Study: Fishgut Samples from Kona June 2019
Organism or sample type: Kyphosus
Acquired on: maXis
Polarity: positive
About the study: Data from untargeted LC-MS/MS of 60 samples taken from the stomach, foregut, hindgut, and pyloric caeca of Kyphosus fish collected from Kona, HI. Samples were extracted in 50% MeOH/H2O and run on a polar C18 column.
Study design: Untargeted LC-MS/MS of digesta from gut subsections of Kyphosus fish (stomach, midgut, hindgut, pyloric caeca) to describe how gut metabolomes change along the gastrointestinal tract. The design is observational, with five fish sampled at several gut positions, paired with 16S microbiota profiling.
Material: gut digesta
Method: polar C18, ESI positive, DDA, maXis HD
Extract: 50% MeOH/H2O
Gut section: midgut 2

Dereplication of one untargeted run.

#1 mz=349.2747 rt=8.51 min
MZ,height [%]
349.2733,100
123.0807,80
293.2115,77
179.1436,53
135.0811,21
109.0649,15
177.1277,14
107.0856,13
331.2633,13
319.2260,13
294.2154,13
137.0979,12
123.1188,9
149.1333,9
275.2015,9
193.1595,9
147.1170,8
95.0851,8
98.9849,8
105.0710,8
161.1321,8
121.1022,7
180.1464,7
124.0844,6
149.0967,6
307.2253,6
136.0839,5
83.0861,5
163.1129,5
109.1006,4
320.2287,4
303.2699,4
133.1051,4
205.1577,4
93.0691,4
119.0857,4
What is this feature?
The ion is C22H37O3+.
Annotated peaks: 83.0861 = C6H11+; 95.0851 = C7H11+; 105.0710 = C8H9+; 107.0856 = C8H11+; 109.0649 = C7H9O+; 109.1006 = C8H13+; 119.0857 = C9H11+; 121.1022 = C9H13+; 123.0807 = C8H11O+; 135.0811 = C9H11O+; 147.1170 = C11H15+; 149.0967 = C10H13O+; 149.1333 = C11H17+; 161.1321 = C12H17+ (C10H20O3 lost); 163.1129 = C11H15O+ (C11H22O2 lost); 177.1277 = C12H17O+ (C10H20O2 lost); 179.1436 = C12H19O+ (C10H18O2 lost); 193.1595 = C13H21O+ (C9H16O2 lost); 275.2015 = C18H27O2+ (C4H10O lost); 293.2115 = C18H29O3+ (C4H8 lost); 303.2699 = C21H35O+ (CH2O2 lost); 331.2633 = C22H35O2+ (H2O lost); 349.2733 = C22H37O3+ (precursor)

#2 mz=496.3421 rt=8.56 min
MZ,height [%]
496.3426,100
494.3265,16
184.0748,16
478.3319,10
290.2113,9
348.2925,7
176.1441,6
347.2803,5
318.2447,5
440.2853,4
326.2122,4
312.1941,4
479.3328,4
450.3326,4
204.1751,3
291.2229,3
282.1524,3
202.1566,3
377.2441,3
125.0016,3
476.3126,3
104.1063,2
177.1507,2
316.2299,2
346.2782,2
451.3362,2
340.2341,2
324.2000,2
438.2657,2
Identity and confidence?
Lipid: LPC 16:0 (C24H50NO7P, [M+H]+).
Annotated peaks: 176.1441 = C12H18N+; 184.0748 = C5H15NO4P+; 204.1751 = C14H22N+; 312.1941 = C13H31NO5P+ (C11H20O2 lost); 348.2925 = C22H38NO2+ (C2H13O5P lost); 478.3319 = C24H49NO6P+ (H2O lost); 496.3426 = C24H51NO7P+ (precursor)

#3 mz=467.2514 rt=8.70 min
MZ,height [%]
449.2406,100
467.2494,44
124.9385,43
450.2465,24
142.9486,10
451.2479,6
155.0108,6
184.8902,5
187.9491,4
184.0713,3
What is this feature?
No annotation.

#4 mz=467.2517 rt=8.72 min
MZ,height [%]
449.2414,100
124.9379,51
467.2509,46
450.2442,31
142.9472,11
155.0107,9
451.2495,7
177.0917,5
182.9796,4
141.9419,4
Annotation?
Not annotated.

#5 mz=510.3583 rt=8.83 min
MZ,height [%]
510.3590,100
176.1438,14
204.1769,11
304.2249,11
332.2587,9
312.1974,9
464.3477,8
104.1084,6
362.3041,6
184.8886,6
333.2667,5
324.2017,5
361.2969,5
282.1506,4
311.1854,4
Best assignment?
No annotation.

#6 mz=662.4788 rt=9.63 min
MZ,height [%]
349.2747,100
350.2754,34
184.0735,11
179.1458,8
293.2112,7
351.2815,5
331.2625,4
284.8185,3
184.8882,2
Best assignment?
No confident match or formula.

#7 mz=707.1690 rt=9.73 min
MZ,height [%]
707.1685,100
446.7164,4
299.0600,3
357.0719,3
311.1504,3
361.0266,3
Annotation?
Unknown.

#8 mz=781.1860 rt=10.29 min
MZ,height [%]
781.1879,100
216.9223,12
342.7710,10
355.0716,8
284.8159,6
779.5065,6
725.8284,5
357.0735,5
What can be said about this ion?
Not annotated.

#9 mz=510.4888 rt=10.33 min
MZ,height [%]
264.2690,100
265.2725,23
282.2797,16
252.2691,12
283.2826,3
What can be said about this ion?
Fragments are those of a ceramide. Mass fits Cer 18:1;O2/14:0, C32H63NO3, as [M+H]+.
Annotated peaks: 252.2691 = C17H34N+; 264.2690 = C18H34N+; 282.2797 = C18H36NO+

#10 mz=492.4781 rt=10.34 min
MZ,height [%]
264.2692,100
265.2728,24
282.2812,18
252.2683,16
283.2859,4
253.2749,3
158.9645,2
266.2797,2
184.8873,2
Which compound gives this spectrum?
Lipid: Cer 18:1;O2/14:0 (C32H63NO3, [M+H-H2O]+).
Annotated peaks: 252.2683 = C17H34N+; 264.2692 = C18H34N+; 282.2812 = C18H36NO+

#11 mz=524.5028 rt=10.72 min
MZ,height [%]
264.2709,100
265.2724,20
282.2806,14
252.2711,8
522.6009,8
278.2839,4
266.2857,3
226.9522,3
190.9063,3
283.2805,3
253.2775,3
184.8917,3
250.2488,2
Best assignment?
Level 3: Cer 18:1;O2/15:0 | C33H65NO3 | [M+H]+.
Annotated peaks: 264.2709 = C18H34N+; 282.2806 = C18H36NO+
